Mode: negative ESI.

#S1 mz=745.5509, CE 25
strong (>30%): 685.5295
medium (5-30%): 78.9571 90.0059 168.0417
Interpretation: [M+HCOO]- of SM 34:2;O2, C39H77N2O6P. It comes off at 7.4 min.
Assigned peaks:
685.5295: C38H74N2O6P- (loss of C2H4O2)

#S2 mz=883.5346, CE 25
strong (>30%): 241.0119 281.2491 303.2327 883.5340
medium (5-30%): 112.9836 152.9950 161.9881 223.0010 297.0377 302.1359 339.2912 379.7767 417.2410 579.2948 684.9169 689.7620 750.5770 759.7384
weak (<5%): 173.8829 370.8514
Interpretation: [M-H]- of PI 18:1_20:4, C47H81O13P (rule-based lipid annotation). It comes off at 7.4 min.
Assigned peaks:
883.5340: C47H80O13P- (precursor)
579.2948: C27H48O11P-
417.2410: C21H38O6P-
339.2912: C21H39O3-
303.2327: C20H31O2-
297.0377: C9H14O9P-
281.2491: C18H33O2-
241.0119: C6H10O8P-
223.0010: C6H8O7P-
152.9950: C3H6O5P-

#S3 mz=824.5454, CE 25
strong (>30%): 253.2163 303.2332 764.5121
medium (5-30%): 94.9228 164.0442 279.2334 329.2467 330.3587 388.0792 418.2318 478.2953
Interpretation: [M+HCOO]- of PC 36:5, C44H78NO8P. It comes off at 7.4 min.
Assigned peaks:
388.0792: C15H19NO9P-
303.2332: C20H31O2-
279.2334: C18H31O2-
253.2163: C16H29O2-

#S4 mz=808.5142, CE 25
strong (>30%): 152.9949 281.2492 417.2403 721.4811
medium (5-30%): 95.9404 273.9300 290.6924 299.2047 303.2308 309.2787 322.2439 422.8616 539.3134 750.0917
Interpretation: [M-H]- of PS 38:5, C44H76NO10P. It comes off at 7.4 min.
Assigned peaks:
721.4811: C41H70O8P- (loss of C3H5NO2)
539.3134: C29H48O7P-
417.2403: C21H38O6P-
281.2492: C18H33O2-
152.9949: C3H6O5P-

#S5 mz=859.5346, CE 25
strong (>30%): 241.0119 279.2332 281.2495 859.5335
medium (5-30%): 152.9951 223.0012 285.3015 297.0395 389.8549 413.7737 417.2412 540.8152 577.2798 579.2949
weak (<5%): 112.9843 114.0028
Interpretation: Level 3: PI 18:1_18:2 | C45H81O13P | [M-H]-. It comes off at 7.4 min.
Assigned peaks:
859.5335: C45H80O13P- (precursor)
579.2949: C27H48O11P-
577.2798: C27H46O11P-
417.2412: C21H38O6P-
297.0395: C16H9O6-
279.2332: C18H31O2-
241.0119: C6H10O8P-
223.0012: C6H8O7P-
152.9951: C3H6O5P-

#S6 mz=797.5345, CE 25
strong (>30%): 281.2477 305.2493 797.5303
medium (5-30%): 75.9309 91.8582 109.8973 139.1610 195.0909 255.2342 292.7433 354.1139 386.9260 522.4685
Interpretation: Best ion formula, uncertain: C44H78O10P-. It comes off at 7.4 min.
Assigned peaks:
797.5303: C44H78O10P- (precursor)
305.2493: C20H33O2-
281.2477: C18H33O2-

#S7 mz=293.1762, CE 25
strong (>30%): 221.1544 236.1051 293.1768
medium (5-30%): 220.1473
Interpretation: C17H25O4-; most likely C17H26O4 as [M-H]-. No structure assigned. It comes off at 7.5 min.
Assigned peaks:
293.1768: C17H25O4- (precursor)
236.1051: C13H16O4-•
221.1544: C14H21O2- (loss of C3H4O2)
220.1473: C14H20O2-•
Chance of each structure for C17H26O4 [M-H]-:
0.37 CC(C)(C)C1=CC(O)(CCC(=O)O)C=C(C(C)(C)C)C1=O
0.04 CCOC(=O)C1=CC(O)(C(C)(C)C)C(=O)C(C(C)(C)C)=C1
0.04 (3,5-ditert-butyl-4-hydroxyphenyl) 3-hydroxypropanoate, CC(C)(C)c1cc(OC(=O)CCO)cc(C(C)(C)C)c1O
0.55 something else

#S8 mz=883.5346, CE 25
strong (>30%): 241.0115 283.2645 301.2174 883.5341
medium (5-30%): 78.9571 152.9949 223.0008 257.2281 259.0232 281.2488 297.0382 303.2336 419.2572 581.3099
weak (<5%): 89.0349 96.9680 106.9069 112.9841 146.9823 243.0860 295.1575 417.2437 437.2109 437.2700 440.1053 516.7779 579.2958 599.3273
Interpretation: Lipid: PI 18:0_20:5 (C47H81O13P, [M-H]-). Chain lengths come from the fragments; sn-positions and double-bond positions are open. It comes off at 7.5 min.
Assigned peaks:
883.5341: C47H80O13P- (precursor)
581.3099: C27H50O11P-
419.2572: C21H40O6P-
417.2437: C28H33O3-
303.2336: C20H31O2-
301.2174: C20H29O2-
297.0382: C9H14O9P-
283.2645: C18H35O2-
281.2488: C18H33O2-
259.0232: C6H12O9P-
257.2281: C19H29-
241.0115: C6H10O8P-
223.0008: C6H8O7P-
152.9949: C3H6O5P-

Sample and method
Acquired on: Thermo Q Exactive Orbitrap
Study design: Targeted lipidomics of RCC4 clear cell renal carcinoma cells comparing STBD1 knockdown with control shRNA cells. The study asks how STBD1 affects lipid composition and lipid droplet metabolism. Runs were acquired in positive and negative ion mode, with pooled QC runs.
Sample metadata: method: negative ion mode; run type: pooled QC; material: Renal cancer cells (RCC4); sample source: Renal cancer cells (RCC4) Factor Value[Ion
Study: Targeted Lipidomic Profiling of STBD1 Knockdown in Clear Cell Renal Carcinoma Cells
